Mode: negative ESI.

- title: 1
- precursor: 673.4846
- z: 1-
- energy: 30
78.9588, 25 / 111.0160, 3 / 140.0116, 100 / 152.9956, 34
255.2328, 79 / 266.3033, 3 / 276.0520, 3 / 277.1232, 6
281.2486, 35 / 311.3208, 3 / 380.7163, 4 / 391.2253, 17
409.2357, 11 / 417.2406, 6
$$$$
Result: Ion C37H70O8P-, likely [M-H]- of C37H71O8P; structure open. Likely class: Glycerophospholipids. It comes off at 11.2 min.
Peaks: 78.9588 O3P-; 140.0116 C6H4O4-•; 152.9956 C3H6O5P-; 255.2328 C16H31O2-; 277.1232 C19H17O2-; 281.2486 C18H33O2-; 391.2253 C19H36O6P-; 409.2357 C19H38O7P-; 417.2406 C21H38O6P-

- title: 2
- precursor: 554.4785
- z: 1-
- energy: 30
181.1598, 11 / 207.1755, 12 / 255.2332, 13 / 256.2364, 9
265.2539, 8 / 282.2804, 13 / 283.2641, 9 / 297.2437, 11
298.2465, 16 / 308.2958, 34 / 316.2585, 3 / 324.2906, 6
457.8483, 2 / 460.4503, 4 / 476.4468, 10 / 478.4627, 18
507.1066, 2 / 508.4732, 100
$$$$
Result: Composition C33H64NO5-; not identified further. Likely class: Sphingolipids. It comes off at 10.9 min.
Peaks: 181.1598 C12H21O-; 207.1755 C14H23O-; 255.2332 C16H31O2-; 265.2539 C18H33O-; 282.2804 C18H36NO-; 283.2641 C18H35O2-; 297.2437 C18H33O3-; 308.2958 C20H38NO-; 324.2906 C20H38NO2-; 476.4468 C31H58NO2-; 478.4627 C31H60NO2-; 508.4732 C32H62NO3-

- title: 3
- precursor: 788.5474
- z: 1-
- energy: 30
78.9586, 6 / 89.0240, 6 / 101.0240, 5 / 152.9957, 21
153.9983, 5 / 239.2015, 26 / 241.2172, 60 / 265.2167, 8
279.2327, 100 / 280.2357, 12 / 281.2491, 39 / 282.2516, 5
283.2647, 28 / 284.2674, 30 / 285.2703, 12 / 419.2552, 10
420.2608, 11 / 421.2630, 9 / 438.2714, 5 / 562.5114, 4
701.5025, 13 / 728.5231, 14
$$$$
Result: PC 33:2, C41H78NO8P, [M+HCOO]-; phosphatidylcholine by its class-specific fragments. It comes off at 11.0 min.
Peaks: 78.9586 O3P-; 89.0240 C3H5O3-; 101.0240 C4H5O3-; 152.9957 C3H6O5P-; 239.2015 C15H27O2-; 241.2172 C15H29O2-; 265.2167 C17H29O2-; 279.2327 C18H31O2-; 281.2491 C18H33O2-; 283.2647 C18H35O2-; 419.2552 C21H40O6P-; 728.5231 C40H75NO8P-

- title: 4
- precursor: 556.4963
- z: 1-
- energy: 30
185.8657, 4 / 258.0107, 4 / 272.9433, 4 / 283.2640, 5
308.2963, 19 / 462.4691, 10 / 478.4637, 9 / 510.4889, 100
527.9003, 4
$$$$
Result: Composition C33H66NO5-; not identified further. Likely class: Sphingolipids. It comes off at 11.0 min.
Peaks: 283.2640 C18H35O2-; 308.2963 C20H38NO-; 462.4691 C31H60NO-; 478.4637 C31H60NO2-; 510.4889 C32H64NO3-

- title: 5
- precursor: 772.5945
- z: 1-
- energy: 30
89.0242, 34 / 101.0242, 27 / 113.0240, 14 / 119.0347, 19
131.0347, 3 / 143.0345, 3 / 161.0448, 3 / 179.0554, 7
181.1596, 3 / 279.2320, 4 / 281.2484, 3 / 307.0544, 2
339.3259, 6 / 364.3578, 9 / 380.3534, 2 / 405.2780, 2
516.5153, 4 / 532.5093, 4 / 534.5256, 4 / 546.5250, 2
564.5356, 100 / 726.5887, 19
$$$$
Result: Composition C43H82NO10-; not identified further. Likely class: Sphingolipids. It comes off at 11.5 min.
Peaks: 89.0242 C3H5O3-; 101.0242 C4H5O3-; 113.0240 C5H5O3-; 119.0347 C4H7O4-; 179.0554 C6H11O6-; 339.3259 C22H43O2-; 364.3578 C24H46NO-; 516.5153 C35H66NO-; 534.5256 C35H68NO2-; 564.5356 C36H70NO3-; 726.5887 C42H80NO8-

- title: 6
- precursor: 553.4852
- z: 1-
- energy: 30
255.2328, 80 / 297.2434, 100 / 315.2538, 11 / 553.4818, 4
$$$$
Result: Composition C34H65O5-; not identified further. Likely class: Fatty Acyls. It comes off at 10.7 min.
Peaks: 255.2328 C16H31O2-; 297.2434 C18H33O3-; 315.2538 C18H35O4-; 553.4818 precursor

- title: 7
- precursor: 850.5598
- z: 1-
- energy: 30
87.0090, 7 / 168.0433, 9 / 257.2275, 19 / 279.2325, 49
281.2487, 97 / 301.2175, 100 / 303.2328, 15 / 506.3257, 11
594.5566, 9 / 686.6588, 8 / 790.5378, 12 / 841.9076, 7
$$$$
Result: PC 18:1_20:5, C46H80NO8P, [M+HCOO]-; phosphatidylcholine by its class-specific fragments. It comes off at 10.4 min.
Peaks: 87.0090 C3H3O3-; 168.0433 C4H11NO4P-; 257.2275 C19H29-; 279.2325 C18H31O2-; 281.2487 C18H33O2-; 301.2175 C20H29O2-; 303.2328 C20H31O2-; 506.3257 C25H49NO7P-; 790.5378 C45H77NO8P-

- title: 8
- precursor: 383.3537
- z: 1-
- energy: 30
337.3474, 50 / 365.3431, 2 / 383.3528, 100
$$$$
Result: Composition C24H47O3-; not identified further. Likely class: Fatty Acyls. It comes off at 10.7 min.
Peaks: 337.3474 C23H45O-; 383.3528 precursor

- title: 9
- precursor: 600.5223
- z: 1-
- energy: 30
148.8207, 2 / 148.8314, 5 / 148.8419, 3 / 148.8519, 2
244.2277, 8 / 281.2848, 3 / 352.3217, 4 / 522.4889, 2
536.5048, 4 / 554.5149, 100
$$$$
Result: Composition C35H70NO6-; not identified further. Likely class: Sphingolipids. It comes off at 11.4 min.
Peaks: 244.2277 C14H30NO2-; 554.5149 C34H68NO4-

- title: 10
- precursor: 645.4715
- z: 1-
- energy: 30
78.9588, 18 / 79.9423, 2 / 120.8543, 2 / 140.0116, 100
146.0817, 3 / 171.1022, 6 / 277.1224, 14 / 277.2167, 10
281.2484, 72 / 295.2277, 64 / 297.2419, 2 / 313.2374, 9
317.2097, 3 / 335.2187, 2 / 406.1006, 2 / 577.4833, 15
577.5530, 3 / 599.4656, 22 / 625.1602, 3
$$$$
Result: Composition C37H66NaO7-; not identified further. Likely class: Fatty Acyls. Another ion of the same compound would help confirm this. It comes off at 10.3 min.
Peaks: 140.0116 C6H4O4-•; 171.1022 C9H15O3-; 277.2167 C18H29O2-; 281.2484 C18H33O2-; 295.2277 C18H31O3-; 313.2374 C18H33O4-; 599.4656 C36H64NaO5-

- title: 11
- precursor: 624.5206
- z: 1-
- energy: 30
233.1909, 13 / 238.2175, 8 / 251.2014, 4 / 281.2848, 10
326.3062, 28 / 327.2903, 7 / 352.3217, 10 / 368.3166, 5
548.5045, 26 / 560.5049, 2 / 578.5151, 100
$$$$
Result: Composition C37H70NO6-; not identified further. Likely class: Fatty Acyls. It comes off at 11.5 min.
Peaks: 233.1909 C16H25O-; 238.2175 C15H28NO-; 251.2014 C16H27O2-; 281.2848 C19H37O-; 326.3062 C20H40NO2-; 327.2903 C20H39O3-; 352.3217 C22H42NO2-; 368.3166 C22H42NO3-; 548.5045 C35H66NO3-; 578.5151 C36H68NO4-

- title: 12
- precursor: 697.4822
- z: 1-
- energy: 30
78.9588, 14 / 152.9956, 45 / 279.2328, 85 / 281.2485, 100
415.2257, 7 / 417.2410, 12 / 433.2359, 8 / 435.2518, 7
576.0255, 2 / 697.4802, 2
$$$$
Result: phosphatidic acid; PA 18:1_18:2; C39H71O8P; [M-H]-. It comes off at 10.6 min.
Peaks: 78.9588 O3P-; 152.9956 C3H6O5P-; 279.2328 C18H31O2-; 281.2485 C18H33O2-; 415.2257 C21H36O6P-; 417.2410 C21H38O6P-; 433.2359 C21H38O7P-; 435.2518 C21H40O7P-; 697.4802 precursor

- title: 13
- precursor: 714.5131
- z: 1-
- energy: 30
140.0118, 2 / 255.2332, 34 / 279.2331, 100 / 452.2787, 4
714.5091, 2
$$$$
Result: Ion C39H73NO8P-, likely [M-H]- of C39H74NO8P; structure open. Likely class: Glycerophospholipids. It comes off at 11.0 min.
Peaks: 255.2332 C16H31O2-; 279.2331 C18H31O2-; 714.5091 precursor

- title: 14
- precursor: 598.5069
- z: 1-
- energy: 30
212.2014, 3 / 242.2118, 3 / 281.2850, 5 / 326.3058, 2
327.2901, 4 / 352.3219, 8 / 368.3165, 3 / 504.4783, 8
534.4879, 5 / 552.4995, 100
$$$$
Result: Composition C35H68NO6-; not identified further. It comes off at 11.2 min.
Peaks: 281.2850 C19H37O-; 352.3219 C22H42NO2-; 504.4783 C33H62NO2-; 534.4879 C34H64NO3-; 552.4995 C34H66NO4-

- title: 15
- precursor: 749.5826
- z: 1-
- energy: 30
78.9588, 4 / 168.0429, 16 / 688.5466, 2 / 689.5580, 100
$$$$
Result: sphingomyelin; SM 34:0;O2; C39H81N2O6P; [M+HCOO]-. It comes off at 11.3 min.
Peaks: 168.0429 C4H11NO4P-; 689.5580 C38H78N2O6P-

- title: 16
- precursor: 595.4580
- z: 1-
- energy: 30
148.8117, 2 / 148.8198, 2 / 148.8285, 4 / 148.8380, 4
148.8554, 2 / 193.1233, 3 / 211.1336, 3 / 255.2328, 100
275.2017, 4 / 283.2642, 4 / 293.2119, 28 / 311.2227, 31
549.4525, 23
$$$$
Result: Tentative composition C35H63O7-. It comes off at 10.4 min.
Peaks: 255.2328 C16H31O2-; 275.2017 C18H27O2-; 293.2119 C18H29O3-; 311.2227 C18H31O4-; 549.4525 C34H61O5-

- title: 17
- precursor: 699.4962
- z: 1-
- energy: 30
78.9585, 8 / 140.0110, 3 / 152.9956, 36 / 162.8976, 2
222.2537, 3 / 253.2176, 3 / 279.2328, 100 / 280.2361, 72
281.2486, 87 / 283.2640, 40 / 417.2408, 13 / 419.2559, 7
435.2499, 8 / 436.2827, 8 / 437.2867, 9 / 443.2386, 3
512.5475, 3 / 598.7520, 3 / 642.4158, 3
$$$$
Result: phosphatidic acid; PA 36:2; C39H73O8P; [M-H]-. It comes off at 11.3 min.
Peaks: 78.9585 O3P-; 152.9956 C3H6O5P-; 279.2328 C18H31O2-; 281.2486 C18H33O2-; 283.2640 C18H35O2-; 417.2408 C21H38O6P-; 419.2559 C21H40O6P-; 435.2499 C21H40O7P-

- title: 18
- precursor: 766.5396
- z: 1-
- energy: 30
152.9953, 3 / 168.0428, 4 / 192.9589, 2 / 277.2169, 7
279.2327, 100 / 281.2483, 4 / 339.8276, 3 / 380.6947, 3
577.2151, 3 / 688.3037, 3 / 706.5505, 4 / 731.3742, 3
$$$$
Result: Composition C43H77NO8P-; not identified further. It comes off at 10.6 min.
Peaks: 168.0428 C4H11NO4P-; 277.2169 C18H29O2-; 279.2327 C18H31O2-

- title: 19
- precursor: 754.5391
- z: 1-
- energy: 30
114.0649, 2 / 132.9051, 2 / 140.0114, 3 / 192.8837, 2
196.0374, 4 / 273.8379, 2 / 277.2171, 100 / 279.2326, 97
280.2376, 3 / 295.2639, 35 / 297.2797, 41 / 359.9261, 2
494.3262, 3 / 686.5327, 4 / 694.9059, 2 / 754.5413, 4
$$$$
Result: PE 37:3, C42H78NO8P, [M-H]-; phosphatidylethanolamine by its class-specific fragments. It comes off at 11.5 min.
Peaks: 277.2171 C18H29O2-; 279.2326 C18H31O2-; 295.2639 C19H35O2-; 297.2797 C19H37O2-; 754.5413 precursor

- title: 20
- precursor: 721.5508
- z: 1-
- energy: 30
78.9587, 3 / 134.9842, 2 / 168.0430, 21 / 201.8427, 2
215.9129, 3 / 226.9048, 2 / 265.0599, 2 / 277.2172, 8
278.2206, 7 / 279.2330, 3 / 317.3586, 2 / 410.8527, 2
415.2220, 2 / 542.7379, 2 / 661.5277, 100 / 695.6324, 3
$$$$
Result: [M+HCOO]- of SM 32:0;O2, C37H77N2O6P (rule-based lipid annotation). Only the total of carbons and double bonds is known. It comes off at 10.3 min.
Peaks: 168.0430 C4H11NO4P-; 277.2172 C18H29O2-; 661.5277 C36H74N2O6P-

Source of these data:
Organism: Helicoverpa armigera
Acquired on: Thermo Fusion Tribrid Orbitrap
Study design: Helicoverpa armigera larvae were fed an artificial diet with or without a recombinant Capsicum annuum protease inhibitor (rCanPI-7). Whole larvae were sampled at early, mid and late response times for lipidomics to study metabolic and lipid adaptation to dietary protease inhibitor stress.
Sample metadata: time: early response (0.5-6 h); method: negative mode; treatment: artificial diet (control); medium: artificial diet; material: whole larvae
Project: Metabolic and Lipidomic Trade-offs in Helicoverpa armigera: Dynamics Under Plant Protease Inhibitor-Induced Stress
